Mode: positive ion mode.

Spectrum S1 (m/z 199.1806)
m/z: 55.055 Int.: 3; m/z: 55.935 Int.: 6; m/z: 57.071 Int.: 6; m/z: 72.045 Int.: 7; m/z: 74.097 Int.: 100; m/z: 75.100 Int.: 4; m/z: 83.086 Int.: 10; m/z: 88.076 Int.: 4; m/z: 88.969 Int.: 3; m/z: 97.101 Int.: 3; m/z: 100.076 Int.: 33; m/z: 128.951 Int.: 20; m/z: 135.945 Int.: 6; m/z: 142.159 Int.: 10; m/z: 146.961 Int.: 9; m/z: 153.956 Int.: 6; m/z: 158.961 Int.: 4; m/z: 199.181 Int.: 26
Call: Likely formula C11H22N2O ([M+H]+, ion C11H23N2O+). (p = 0.91). tR 9.9 min.
Possible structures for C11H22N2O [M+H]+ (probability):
  3-cyclohexyl-1,1-diethylurea, CCN(CC)C(=O)NC1CCCCC1 (20%)
  none of these (80%)
Fragment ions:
  57.071: C4H9+
  72.045: C3H6NO+
  74.097: C4H12N+
  83.086: C6H11+
  88.076: C4H10NO+
  100.076: C5H10NO+ loss of C6H13N
  142.159: C9H20N+ loss of C2H3NO
  199.181: C11H23N2O+ precursor

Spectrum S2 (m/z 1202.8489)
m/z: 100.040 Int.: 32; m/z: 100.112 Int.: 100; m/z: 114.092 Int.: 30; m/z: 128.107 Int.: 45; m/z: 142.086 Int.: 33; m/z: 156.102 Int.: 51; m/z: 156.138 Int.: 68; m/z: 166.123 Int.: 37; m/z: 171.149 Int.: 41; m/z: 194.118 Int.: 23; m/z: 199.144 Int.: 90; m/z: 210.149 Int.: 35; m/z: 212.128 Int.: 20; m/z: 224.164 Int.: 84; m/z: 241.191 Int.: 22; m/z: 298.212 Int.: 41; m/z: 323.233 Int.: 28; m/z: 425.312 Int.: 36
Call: Likely formula C62H111N11O12 ([M+H]+, ion C62H112N11O12+). (p = 1.00). tR 10.5 min.
Fragment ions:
  100.040: C4H6NO2+
  100.112: C6H14N+
  114.092: C6H12NO+
  128.107: C7H14NO+
  142.086: C7H12NO2+
  156.102: C8H14NO2+
  156.138: C9H18NO+
  166.123: C10H16NO+
  171.149: C9H19N2O+
  194.118: C11H16NO2+
  199.144: C10H19N2O2+
  210.149: C12H20NO2+
  212.128: C11H18NO3+
  224.164: C13H22NO2+
  241.191: C13H25N2O2+
  298.212: C15H28N3O3+
  323.233: C18H31N2O3+

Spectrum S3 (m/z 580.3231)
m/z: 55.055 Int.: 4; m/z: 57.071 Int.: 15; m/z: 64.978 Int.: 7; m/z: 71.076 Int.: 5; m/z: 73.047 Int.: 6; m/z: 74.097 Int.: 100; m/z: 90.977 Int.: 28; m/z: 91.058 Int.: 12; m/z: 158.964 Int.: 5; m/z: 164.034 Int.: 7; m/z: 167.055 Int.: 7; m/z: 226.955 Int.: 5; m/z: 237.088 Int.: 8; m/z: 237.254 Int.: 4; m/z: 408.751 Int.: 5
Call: No confident match or formula. tR 10.2 min.

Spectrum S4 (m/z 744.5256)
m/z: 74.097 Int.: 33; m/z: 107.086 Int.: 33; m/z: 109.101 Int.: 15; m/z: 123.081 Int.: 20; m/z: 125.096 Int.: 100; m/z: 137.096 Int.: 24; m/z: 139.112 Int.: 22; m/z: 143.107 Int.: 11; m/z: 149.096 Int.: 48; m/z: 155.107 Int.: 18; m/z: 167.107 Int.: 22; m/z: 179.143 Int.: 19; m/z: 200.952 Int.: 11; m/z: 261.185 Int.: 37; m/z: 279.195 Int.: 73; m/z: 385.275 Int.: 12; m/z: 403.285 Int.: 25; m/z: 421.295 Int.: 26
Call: Ion formula C40H74NO11+; adduct and structure open. (p = 0.99). tR 10.7 min.
Fragment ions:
  107.086: C8H11+
  109.101: C8H13+
  123.081: C8H11O+
  125.096: C8H13O+
  137.096: C9H13O+
  139.112: C9H15O+
  143.107: C8H15O2+
  149.096: C10H13O+
  155.107: C9H15O2+
  167.107: C10H15O2+
  179.143: C12H19O+
  200.952: C2HO11+
  261.185: C17H25O2+
  279.195: C17H27O3+
  385.275: C25H37O3+
  403.285: C25H39O4+
  421.295: C25H41O5+

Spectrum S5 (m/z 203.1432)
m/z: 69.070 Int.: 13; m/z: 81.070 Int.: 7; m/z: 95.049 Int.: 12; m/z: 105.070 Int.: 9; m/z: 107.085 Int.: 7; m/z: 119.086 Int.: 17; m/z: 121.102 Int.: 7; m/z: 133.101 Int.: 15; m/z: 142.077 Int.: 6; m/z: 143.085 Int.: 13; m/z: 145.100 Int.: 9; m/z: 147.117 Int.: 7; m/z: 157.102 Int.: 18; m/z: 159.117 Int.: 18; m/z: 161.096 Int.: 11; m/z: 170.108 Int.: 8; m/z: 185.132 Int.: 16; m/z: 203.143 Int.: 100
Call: Ion formula C14H19O+; adduct and structure open. (p = 1.00). tR 9.9 min.
Fragment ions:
  69.070: C5H9+
  81.070: C6H9+
  95.049: C6H7O+
  105.070: C8H9+ loss of C6H10O
  107.085: C8H11+ loss of C6H8O
  119.086: C9H11+ loss of C5H8O
  121.102: C9H13+ loss of C5H6O
  133.101: C10H13+ loss of C4H6O
  142.077: C11H10+•
  143.085: C11H11+ loss of C3H8O
  147.117: C11H15+ loss of C3H4O
  157.102: C12H13+ loss of C2H6O
  159.117: C12H15+ loss of C2H4O
  161.096: C11H13O+ loss of C3H6
  185.132: C14H17+ loss of H2O
  203.143: C14H19O+ precursor

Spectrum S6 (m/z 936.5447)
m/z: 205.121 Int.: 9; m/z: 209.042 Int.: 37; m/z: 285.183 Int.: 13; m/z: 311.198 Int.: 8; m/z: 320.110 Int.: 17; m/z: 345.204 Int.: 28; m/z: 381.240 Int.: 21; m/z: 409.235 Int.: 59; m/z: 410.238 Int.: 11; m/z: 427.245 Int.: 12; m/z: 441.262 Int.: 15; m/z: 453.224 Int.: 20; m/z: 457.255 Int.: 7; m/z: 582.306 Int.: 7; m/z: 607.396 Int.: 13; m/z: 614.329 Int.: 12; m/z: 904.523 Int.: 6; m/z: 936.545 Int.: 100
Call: Ion formula C51H79NNaO13+; adduct and structure open. (p = 1.00). tR 10.3 min.
Fragment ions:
  205.121: C11H18NaO2+
  209.042: C8H10NaO5+
  285.183: C17H26NaO2+
  311.198: C19H28NaO2+
  320.110: C14H19NNaO6+
  345.204: C19H30NaO4+
  381.240: C23H34NaO3+
  409.235: C24H34NaO4+
  427.245: C24H36NaO5+
  441.262: C25H38NaO5+
  607.396: C36H56NaO6+
  936.545: C51H79NNaO13+ precursor

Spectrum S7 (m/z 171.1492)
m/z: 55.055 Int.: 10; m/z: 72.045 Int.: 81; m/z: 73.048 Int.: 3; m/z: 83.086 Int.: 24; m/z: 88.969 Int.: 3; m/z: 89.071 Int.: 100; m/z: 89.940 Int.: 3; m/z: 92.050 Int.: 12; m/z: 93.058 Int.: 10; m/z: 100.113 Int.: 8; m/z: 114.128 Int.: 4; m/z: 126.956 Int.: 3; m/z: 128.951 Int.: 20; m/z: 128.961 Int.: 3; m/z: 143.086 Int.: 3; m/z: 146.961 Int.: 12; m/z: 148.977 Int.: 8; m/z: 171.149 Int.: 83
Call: Likely formula C9H18N2O ([M+H]+, ion C9H19N2O+). (p = 0.94). tR 10.0 min.
Possible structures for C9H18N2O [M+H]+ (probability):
  3-Cyclohexyl-1,1-dimethylurea, CN(C)C(=O)NC1CCCCC1 (28%)
  none of these (72%)
Fragment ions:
  55.055: C4H7+
  72.045: C3H6NO+ loss of C6H13N
  83.086: C6H11+ loss of C3H8N2O
  89.071: C3H9N2O+ loss of C6H10
  92.050: C6H6N+ loss of C3H13NO
  100.113: C6H14N+ loss of C3H5NO
  114.128: C7H16N+ loss of C2H3NO
  171.149: C9H19N2O+ precursor

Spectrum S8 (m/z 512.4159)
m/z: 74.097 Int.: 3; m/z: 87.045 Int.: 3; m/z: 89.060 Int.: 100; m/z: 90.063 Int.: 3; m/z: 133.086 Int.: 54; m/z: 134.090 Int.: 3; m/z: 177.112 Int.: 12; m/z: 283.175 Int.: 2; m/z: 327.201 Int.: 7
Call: Likely formula C26H54O8 ([M+NH4]+, ion C26H58NO8+). Likely class: Organooxygen compounds. (p = 0.93). tR 10.4 min.
Possible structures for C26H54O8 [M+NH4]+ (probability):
  Dodecylheptaglycol, CCCCCCCCCCCCOCCOCCOCCOCCOCCOCCOCCO (32%)
  CCCCCCCCCCC(C)OCCOCCOCCOCCOCCOCCOCCO (in silico) (4%)
  none of these (64%)
Fragment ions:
  89.060: C4H9O2+
  133.086: C6H13O3+
  177.112: C8H17O4+
  327.201: C14H31O8+

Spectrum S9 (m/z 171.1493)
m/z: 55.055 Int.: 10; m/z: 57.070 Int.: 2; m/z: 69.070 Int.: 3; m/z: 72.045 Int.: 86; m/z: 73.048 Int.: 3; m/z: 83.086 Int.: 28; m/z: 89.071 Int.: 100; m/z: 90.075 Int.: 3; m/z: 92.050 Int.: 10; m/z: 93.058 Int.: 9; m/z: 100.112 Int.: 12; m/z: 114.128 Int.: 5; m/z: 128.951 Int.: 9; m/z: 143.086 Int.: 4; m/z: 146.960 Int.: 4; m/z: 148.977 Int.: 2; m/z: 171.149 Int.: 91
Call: Likely formula C9H18N2O ([M+H]+, ion C9H19N2O+). (p = 0.95). tR 10.2 min.
Possible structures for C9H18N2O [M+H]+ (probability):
  3-Cyclohexyl-1,1-dimethylurea, CN(C)C(=O)NC1CCCCC1 (28%)
  none of these (72%)
Fragment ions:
  55.055: C4H7+
  72.045: C3H6NO+ loss of C6H13N
  83.086: C6H11+ loss of C3H8N2O
  89.071: C3H9N2O+ loss of C6H10
  92.050: C6H6N+ loss of C3H13NO
  100.112: C6H14N+ loss of C3H5NO
  114.128: C7H16N+ loss of C2H3NO
  171.149: C9H19N2O+ precursor

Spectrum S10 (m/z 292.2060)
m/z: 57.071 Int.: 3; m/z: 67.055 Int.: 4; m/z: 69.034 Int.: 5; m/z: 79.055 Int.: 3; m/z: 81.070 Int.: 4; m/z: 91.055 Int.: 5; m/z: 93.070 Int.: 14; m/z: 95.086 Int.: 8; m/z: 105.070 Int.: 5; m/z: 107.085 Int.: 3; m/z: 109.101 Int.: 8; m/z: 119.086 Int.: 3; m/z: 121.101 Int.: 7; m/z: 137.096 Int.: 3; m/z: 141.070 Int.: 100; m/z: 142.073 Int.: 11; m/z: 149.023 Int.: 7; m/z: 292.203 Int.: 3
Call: Ion formula C21H26N+; adduct and structure open. Likely class: Naphthalenes. (p = 0.99). tR 10.1 min.
Fragment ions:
  91.055: C7H7+
  93.070: C7H9+
  95.086: C7H11+
  105.070: C8H9+
  109.101: C8H13+
  121.101: C9H13+
  141.070: C11H9+
  292.203: C21H26N+ precursor

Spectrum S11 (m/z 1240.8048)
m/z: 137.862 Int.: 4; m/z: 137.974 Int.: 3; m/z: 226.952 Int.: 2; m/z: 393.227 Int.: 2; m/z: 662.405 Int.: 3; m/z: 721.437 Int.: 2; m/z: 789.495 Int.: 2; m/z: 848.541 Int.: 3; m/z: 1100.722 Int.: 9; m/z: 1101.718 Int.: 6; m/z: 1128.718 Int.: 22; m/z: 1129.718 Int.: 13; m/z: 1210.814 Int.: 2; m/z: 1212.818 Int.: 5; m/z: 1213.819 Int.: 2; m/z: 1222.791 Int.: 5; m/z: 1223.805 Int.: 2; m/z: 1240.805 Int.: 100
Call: Likely formula C62H111N11O12 ([M+K]+, ion C62H111KN11O12+). (p = 0.99). tR 10.6 min.
Fragment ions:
  1100.722: C54H99KN11O10+
  1128.718: C55H99KN11O11+
  1129.718: C59H98KN10O9+
  1223.805: C62H110KN11O11+•
  1240.805: C62H111KN11O12+ precursor

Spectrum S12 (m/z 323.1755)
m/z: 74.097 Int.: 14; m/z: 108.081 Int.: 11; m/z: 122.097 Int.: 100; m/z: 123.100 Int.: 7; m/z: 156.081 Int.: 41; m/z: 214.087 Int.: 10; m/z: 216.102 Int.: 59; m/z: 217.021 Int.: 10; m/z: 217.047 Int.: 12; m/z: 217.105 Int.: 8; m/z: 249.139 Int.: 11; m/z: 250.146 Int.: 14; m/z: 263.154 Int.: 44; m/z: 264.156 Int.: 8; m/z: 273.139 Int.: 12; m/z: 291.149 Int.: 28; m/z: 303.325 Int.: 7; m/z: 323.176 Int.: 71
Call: Ion formula C20H23N2O2+; adduct and structure open. (p = 0.99). tR 9.9 min.
Fragment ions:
  74.097: C4H12N+
  108.081: C7H10N+
  122.097: C8H12N+
  156.081: C11H10N+
  214.087: C13H12NO2+
  216.102: C13H14NO2+
  249.139: C17H17N2+ loss of C3H6O2
  250.146: C17H18N2+•
  263.154: C18H19N2+ loss of C2H4O2
  273.139: C19H17N2+ loss of CH6O2
  291.149: C19H19N2O+ loss of CH4O
  323.176: C20H23N2O2+ precursor

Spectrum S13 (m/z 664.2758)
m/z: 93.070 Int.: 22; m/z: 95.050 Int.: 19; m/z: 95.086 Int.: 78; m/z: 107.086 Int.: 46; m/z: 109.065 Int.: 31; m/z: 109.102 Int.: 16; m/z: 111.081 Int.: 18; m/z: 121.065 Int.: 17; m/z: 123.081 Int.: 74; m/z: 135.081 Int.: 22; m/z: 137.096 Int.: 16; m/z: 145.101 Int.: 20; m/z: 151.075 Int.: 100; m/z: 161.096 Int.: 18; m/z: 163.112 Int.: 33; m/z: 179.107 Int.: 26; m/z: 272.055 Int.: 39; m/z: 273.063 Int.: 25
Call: Ion formula C36H42NO11+; adduct and structure open. (p = 0.93). tR 9.9 min.
Fragment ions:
  93.070: C7H9+
  95.050: C6H7O+
  95.086: C7H11+
  107.086: C8H11+
  109.065: C7H9O+
  109.102: C8H13+
  111.081: C7H11O+
  121.065: C8H9O+
  123.081: C8H11O+
  135.081: C9H11O+
  137.096: C9H13O+
  145.101: C11H13+
  151.075: C9H11O2+
  161.096: C11H13O+
  163.112: C11H15O+
  179.107: C11H15O2+
  272.055: C14H10NO5+
  273.063: C14H11NO5+•

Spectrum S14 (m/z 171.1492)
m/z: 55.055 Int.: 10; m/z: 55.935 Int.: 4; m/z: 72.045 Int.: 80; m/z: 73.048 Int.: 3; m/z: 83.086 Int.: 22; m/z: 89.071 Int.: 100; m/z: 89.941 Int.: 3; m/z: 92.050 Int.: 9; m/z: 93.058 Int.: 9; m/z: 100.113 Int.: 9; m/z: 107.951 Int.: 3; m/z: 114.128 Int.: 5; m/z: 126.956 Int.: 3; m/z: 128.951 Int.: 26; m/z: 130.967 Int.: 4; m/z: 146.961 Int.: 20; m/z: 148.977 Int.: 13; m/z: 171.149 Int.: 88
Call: Likely formula C9H18N2O ([M+H]+, ion C9H19N2O+). (p = 0.94). tR 10.0 min.
Possible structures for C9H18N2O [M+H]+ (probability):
  3-Cyclohexyl-1,1-dimethylurea, CN(C)C(=O)NC1CCCCC1 (28%)
  none of these (72%)
Fragment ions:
  55.055: C4H7+
  72.045: C3H6NO+ loss of C6H13N
  83.086: C6H11+ loss of C3H8N2O
  89.071: C3H9N2O+ loss of C6H10
  92.050: C6H6N+ loss of C3H13NO
  100.113: C6H14N+ loss of C3H5NO
  114.128: C7H16N+ loss of C2H3NO
  171.149: C9H19N2O+ precursor

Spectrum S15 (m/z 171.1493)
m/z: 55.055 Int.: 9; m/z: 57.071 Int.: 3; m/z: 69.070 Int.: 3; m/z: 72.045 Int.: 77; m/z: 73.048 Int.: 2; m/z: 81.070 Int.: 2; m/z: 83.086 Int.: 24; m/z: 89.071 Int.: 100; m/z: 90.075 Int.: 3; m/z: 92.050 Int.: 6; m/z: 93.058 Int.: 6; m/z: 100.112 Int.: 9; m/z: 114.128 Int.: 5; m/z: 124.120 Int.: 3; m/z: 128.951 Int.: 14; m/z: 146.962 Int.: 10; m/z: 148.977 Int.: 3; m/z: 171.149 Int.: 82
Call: Likely formula C9H18N2O ([M+H]+, ion C9H19N2O+). (p = 0.94). tR 10.1 min.
Possible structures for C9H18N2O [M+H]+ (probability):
  3-Cyclohexyl-1,1-dimethylurea, CN(C)C(=O)NC1CCCCC1 (28%)
  none of these (72%)
Fragment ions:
  55.055: C4H7+
  72.045: C3H6NO+ loss of C6H13N
  83.086: C6H11+ loss of C3H8N2O
  89.071: C3H9N2O+ loss of C6H10
  92.050: C6H6N+ loss of C3H13NO
  100.112: C6H14N+ loss of C3H5NO
  114.128: C7H16N+ loss of C2H3NO
  171.149: C9H19N2O+ precursor

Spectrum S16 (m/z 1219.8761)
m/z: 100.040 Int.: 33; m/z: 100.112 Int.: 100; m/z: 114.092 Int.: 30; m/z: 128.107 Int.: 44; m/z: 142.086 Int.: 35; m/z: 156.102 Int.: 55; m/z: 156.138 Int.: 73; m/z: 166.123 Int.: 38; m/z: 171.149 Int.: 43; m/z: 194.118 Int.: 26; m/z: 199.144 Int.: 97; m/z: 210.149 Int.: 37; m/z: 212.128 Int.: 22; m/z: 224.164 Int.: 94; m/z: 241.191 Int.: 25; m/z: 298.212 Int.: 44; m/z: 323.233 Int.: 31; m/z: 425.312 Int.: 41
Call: Likely formula C62H111N11O12 ([M+NH4]+, ion C62H115N12O12+). (p = 1.00). tR 10.6 min.
Fragment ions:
  100.040: C4H6NO2+
  100.112: C6H14N+
  114.092: C6H12NO+
  128.107: C7H14NO+
  142.086: C7H12NO2+
  156.102: C8H14NO2+
  156.138: C9H18NO+
  166.123: C10H16NO+
  171.149: C9H19N2O+
  194.118: C11H16NO2+
  199.144: C10H19N2O2+
  210.149: C12H20NO2+
  212.128: C11H18NO3+
  224.164: C13H22NO2+
  241.191: C13H25N2O2+
  298.212: C15H28N3O3+
  323.233: C18H31N2O3+

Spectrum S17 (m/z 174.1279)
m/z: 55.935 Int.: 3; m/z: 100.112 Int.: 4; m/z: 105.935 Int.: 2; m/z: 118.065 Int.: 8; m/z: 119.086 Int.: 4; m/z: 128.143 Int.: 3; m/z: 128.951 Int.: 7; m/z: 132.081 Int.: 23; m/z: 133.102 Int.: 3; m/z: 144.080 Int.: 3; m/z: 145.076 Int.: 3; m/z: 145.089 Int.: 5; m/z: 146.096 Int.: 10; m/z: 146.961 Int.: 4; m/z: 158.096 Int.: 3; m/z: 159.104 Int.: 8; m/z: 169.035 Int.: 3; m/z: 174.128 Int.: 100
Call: Likely formula C12H15N ([M+H]+, ion C12H16N+). (p = 0.91). tR 10.2 min.
Possible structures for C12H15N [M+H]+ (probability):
  2,2,4-Trimethyl-1,2-dihydroquinoline, CC1=CC(C)(C)Nc2ccccc21 (18%)
  none of these (82%)
Fragment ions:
  118.065: C8H8N+ loss of C4H8
  119.086: C9H11+ loss of C3H5N
  132.081: C9H10N+ loss of C3H6
  133.102: C10H13+ loss of C2H3N
  144.080: C10H10N+ loss of C2H6
  145.089: C10H11N+•
  146.096: C10H12N+ loss of C2H4
  158.096: C11H12N+ loss of CH4
  159.104: C11H13N+•
  174.128: C12H16N+ precursor

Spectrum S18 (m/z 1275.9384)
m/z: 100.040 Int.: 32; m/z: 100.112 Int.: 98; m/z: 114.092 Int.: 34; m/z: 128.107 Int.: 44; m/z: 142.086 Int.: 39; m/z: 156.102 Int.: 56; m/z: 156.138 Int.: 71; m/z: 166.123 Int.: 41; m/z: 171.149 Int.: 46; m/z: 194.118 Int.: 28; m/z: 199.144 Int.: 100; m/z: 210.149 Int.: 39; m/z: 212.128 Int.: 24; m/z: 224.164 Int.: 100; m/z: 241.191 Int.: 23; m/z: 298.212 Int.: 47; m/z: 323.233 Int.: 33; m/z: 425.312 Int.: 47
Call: Ion formula C66H123N12O12+; adduct and structure open. (p = 0.91). tR 10.5 min.
Fragment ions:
  100.040: C4H6NO2+
  100.112: C6H14N+
  114.092: C6H12NO+
  128.107: C7H14NO+
  142.086: C7H12NO2+
  156.102: C8H14NO2+
  156.138: C9H18NO+
  166.123: C10H16NO+
  171.149: C9H19N2O+
  194.118: C11H16NO2+
  199.144: C10H19N2O2+
  210.149: C12H20NO2+
  212.128: C11H18NO3+
  224.164: C13H22NO2+
  241.191: C13H25N2O2+
  298.212: C15H28N3O3+
  323.233: C18H31N2O3+

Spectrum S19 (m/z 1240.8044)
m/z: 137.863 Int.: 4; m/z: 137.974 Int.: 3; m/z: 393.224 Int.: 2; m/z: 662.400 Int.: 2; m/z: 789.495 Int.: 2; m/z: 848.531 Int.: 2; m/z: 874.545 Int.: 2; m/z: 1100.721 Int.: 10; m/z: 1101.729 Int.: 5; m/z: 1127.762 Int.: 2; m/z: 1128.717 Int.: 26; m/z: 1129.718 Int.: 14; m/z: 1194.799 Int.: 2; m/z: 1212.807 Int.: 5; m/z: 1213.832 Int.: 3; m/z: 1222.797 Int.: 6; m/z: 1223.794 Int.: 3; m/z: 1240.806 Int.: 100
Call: Likely formula C62H111N11O12 ([M+K]+, ion C62H111KN11O12+). (p = 1.00). tR 10.7 min.
Fragment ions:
  789.495: C44H70KN4O6+
  1100.721: C54H99KN11O10+
  1128.717: C55H99KN11O11+
  1129.718: C59H98KN10O9+
  1194.799: C61H109KN11O10+ loss of CH2O2
  1222.797: C62H109KN11O11+ loss of H2O
  1240.806: C62H111KN11O12+ precursor

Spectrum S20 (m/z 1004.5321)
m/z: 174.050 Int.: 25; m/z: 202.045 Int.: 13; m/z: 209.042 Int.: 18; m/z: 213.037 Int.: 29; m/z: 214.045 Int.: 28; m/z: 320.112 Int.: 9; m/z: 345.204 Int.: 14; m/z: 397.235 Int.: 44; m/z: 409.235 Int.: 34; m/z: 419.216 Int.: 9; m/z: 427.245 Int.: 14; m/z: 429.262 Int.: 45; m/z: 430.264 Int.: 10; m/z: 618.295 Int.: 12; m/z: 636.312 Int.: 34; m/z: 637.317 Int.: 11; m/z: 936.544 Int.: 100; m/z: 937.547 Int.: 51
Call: Not annotated. tR 10.4 min.

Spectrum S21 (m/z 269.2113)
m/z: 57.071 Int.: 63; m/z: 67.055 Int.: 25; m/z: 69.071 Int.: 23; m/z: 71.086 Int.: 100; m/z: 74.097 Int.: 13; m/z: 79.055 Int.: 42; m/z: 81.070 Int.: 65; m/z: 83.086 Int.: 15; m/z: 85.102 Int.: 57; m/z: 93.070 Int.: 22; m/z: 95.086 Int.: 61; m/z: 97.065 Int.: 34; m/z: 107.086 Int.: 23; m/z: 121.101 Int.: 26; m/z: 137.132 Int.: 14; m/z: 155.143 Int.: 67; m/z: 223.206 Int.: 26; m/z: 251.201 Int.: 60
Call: Ion formula C16H29O3+; adduct and structure open. (p = 0.99). tR 10.1 min.
Fragment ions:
  57.071: C4H9+
  67.055: C5H7+
  69.071: C5H9+
  71.086: C5H11+
  79.055: C6H7+
  81.070: C6H9+
  83.086: C6H11+
  85.102: C6H13+
  93.070: C7H9+
  95.086: C7H11+
  97.065: C6H9O+
  107.086: C8H11+
  121.101: C9H13+
  137.132: C10H17+
  155.143: C10H19O+
  223.206: C15H27O+ loss of CH2O2
  251.201: C16H27O2+ loss of H2O

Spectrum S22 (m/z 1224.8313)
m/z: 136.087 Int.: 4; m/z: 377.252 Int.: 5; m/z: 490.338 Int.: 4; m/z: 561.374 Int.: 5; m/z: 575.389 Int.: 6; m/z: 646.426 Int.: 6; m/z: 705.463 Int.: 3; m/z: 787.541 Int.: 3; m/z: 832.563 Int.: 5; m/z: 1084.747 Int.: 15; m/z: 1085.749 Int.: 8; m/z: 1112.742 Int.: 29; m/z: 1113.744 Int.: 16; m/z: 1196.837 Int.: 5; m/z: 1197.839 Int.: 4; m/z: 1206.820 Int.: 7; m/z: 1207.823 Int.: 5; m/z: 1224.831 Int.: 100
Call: Likely formula C62H111N11O12 ([M+Na]+, ion C62H111N11NaO12+). (p = 1.00). tR 10.5 min.
Possible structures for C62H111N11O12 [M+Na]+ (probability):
  CC=CCC(C)C(O)C1C(=O)NC(CC)C(=O)N(C)CC(=O)N(C)C(CC(C)C)C(=O)NC(C(C)C)C(=O)N(C)C(CC(C)C)C(=O)NC(C)C(=O)N(C)CC(=O)N(C)C(CC(C)C)C(=O)N(C)C(CC(C)C)C(=O)N(C)C(C(C)C)C(=O)N1C (8%)
  CC=CCC(C)C(O)C1C(=O)NC(CC)C(=O)N(C)CC(=O)N(C)C(C)C(=O)NC(C(C)C)C(=O)N(C)C(CC(C)C)C(=O)NC(CC(C)C)C(=O)NC(C)C(=O)N(C)C(CC(C)C)C(=O)N(C)C(CC(C)C)C(=O)N(C)C(C(C)C)C(=O)N1C (5%)
  CC=CCC(C)C(O)C1C(=O)NC(CC)C(=O)N(C)CC(=O)N(C)C(C(C)CC)C(=O)NC(C(C)C)C(=O)N(C)C(CC(C)C)C(=O)NC(C)C(=O)NC(C)C(=O)N(C)C(CC(C)C)C(=O)N(C)C(CC(C)C)C(=O)N(C)C(C(C)C)C(=O)N1C (5%)
  CC=CCC(C)C(O)C1C(=O)NC(CC)C(=O)N(C)CC(=O)N(CC)C(C(C)C)C(=O)NC(C(C)C)C(=O)N(C)C(CC(C)C)C(=O)NC(C)C(=O)NC(C)C(=O)N(C)C(CC(C)C)C(=O)N(C)C(CC(C)C)C(=O)N(C)C(C(C)C)C(=O)N1C (5%)
  none of these (77%)
Fragment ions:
  136.087: C7H10N3+
  1084.747: C54H99N11NaO10+
  1112.742: C55H99N11NaO11+
  1196.837: C61H111N11NaO11+ loss of CO
  1206.820: C62H109N11NaO11+ loss of H2O
  1224.831: C62H111N11NaO12+ precursor

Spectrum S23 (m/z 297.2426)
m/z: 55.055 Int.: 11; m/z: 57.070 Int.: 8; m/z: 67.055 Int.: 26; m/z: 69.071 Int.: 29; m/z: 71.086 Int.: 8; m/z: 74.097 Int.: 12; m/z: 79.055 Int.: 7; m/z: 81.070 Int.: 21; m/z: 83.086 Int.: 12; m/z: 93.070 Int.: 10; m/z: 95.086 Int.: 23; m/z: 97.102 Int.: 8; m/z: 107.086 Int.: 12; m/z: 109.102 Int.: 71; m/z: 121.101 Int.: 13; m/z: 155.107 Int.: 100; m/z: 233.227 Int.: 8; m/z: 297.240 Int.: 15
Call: Ion formula C18H33O3+; adduct and structure open. (p = 1.00). tR 10.4 min.
Fragment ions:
  55.055: C4H7+
  57.070: C4H9+
  67.055: C5H7+
  69.071: C5H9+
  71.086: C5H11+
  79.055: C6H7+
  81.070: C6H9+
  83.086: C6H11+
  93.070: C7H9+
  95.086: C7H11+
  97.102: C7H13+
  107.086: C8H11+
  109.102: C8H13+
  121.101: C9H13+
  155.107: C9H15O2+
  233.227: C17H29+ loss of CH2O2 + H2O
  297.240: C18H33O3+ precursor

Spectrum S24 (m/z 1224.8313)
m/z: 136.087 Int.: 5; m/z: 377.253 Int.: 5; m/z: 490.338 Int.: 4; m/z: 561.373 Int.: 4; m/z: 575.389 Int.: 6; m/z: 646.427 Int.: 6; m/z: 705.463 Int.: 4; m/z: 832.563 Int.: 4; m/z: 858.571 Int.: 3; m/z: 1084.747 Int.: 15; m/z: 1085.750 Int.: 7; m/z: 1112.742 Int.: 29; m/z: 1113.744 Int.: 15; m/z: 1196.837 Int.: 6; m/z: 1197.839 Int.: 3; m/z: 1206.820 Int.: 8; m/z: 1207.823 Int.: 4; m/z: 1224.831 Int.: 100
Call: Likely formula C62H111N11O12 ([M+Na]+, ion C62H111N11NaO12+). (p = 0.97). tR 10.6 min.
Fragment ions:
  136.087: C7H10N3+
  1084.747: C54H99N11NaO10+
  1112.742: C55H99N11NaO11+
  1196.837: C61H111N11NaO11+ loss of CO
  1206.820: C62H109N11NaO11+ loss of H2O
  1224.831: C62H111N11NaO12+ precursor

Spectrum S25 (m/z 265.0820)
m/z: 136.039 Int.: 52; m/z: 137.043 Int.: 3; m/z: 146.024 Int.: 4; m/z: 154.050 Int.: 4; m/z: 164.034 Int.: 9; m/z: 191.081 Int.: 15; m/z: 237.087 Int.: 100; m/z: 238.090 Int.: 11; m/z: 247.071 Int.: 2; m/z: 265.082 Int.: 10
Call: Ion formula C12H13N2O5+; adduct and structure open. (p = 0.99). tR 10.2 min.
Fragment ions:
  136.039: C7H6NO2+
  164.034: C8H6NO3+
  191.081: C10H11N2O2+ loss of C2H2O3
  237.087: C11H13N2O4+ loss of CO
  265.082: C12H13N2O5+ precursor

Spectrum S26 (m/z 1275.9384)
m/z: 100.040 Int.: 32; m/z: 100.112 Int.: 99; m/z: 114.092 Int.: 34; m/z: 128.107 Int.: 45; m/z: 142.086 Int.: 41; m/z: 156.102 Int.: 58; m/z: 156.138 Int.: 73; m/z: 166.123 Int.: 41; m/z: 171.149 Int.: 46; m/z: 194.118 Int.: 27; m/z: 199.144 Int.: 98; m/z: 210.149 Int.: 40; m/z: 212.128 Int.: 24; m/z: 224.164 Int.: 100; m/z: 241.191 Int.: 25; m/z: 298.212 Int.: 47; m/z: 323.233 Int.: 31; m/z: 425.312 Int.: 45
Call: Ion formula C66H123N12O12+; adduct and structure open. (p = 0.91). tR 10.6 min.
Fragment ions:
  100.040: C4H6NO2+
  100.112: C6H14N+
  114.092: C6H12NO+
  128.107: C7H14NO+
  142.086: C7H12NO2+
  156.102: C8H14NO2+
  156.138: C9H18NO+
  166.123: C10H16NO+
  171.149: C9H19N2O+
  194.118: C11H16NO2+
  199.144: C10H19N2O2+
  210.149: C12H20NO2+
  212.128: C11H18NO3+
  224.164: C13H22NO2+
  241.191: C13H25N2O2+
  298.212: C15H28N3O3+
  323.233: C18H31N2O3+

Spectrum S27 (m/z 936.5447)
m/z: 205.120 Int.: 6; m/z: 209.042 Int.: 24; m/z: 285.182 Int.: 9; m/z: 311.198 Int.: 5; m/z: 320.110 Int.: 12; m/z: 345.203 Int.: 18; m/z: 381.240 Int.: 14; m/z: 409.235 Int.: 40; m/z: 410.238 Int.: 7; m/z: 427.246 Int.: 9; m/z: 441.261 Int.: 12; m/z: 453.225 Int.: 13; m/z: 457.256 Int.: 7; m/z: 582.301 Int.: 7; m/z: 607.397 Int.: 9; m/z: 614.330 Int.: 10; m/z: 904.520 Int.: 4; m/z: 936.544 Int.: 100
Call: Ion formula C51H79NNaO13+; adduct and structure open. (p = 1.00). tR 10.5 min.
Fragment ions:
  205.120: C11H18NaO2+
  209.042: C8H10NaO5+
  285.182: C17H26NaO2+
  311.198: C19H28NaO2+
  320.110: C14H19NNaO6+
  345.203: C19H30NaO4+
  381.240: C23H34NaO3+
  409.235: C24H34NaO4+
  427.246: C24H36NaO5+
  441.261: C25H38NaO5+
  453.225: C25H34NaO6+
  457.256: C25H38NaO6+
  582.301: C28H47NaO11+•
  607.397: C36H56NaO6+
  614.330: C32H49NNaO9+
  904.520: C50H75NNaO12+ loss of CH4O
  936.544: C51H79NNaO13+ precursor

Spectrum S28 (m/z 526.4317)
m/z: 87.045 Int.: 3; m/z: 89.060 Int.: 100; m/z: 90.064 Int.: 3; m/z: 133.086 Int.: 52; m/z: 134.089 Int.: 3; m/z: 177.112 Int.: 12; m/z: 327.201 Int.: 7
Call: Likely formula C27H56O8 ([M+NH4]+, ion C27H60NO8+). (p = 0.98). tR 10.6 min.
Possible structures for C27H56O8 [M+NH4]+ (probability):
  CCCCCCCCCCCCCOCCOCCOCCOCCOCCOCCOCCO (19%)
  CCCCCCCCCCCC(C)OCCOCCOCCOCCOCCOCCOCCO (in silico) (10%)
  none of these (71%)
Fragment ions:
  327.201: C14H31O8+

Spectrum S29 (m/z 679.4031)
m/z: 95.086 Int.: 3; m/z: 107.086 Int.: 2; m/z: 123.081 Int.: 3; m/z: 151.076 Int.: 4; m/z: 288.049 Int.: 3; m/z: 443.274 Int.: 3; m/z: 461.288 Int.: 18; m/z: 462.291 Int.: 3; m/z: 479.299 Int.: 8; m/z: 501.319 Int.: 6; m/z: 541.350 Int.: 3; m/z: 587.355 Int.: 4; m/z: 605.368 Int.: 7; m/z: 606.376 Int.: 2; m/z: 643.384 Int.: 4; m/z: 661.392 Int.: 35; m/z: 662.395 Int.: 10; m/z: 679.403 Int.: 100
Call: Likely formula C35H60O11 ([M+Na]+, ion C35H60NaO11+). (p = 0.98). tR 10.6 min.
Fragment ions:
  95.086: C7H11+
  107.086: C8H11+
  123.081: C8H11O+
  151.076: C9H11O2+
  461.288: C25H42NaO6+
  479.299: C25H44NaO7+
  501.319: C28H46NaO6+
  541.350: C31H50NaO6+
  661.392: C35H58NaO10+ loss of H2O
  679.403: C35H60NaO11+ precursor

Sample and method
MS platform: Q Exactive HF
Preparation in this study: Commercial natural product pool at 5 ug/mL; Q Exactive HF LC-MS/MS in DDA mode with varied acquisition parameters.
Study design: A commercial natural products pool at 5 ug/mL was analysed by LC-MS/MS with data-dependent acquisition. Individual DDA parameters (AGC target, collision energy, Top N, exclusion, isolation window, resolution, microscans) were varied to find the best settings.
Sample metadata: method: DDA, isolation window setting 3; dose: 5 ug/mL; material: commercial natural products pool
Data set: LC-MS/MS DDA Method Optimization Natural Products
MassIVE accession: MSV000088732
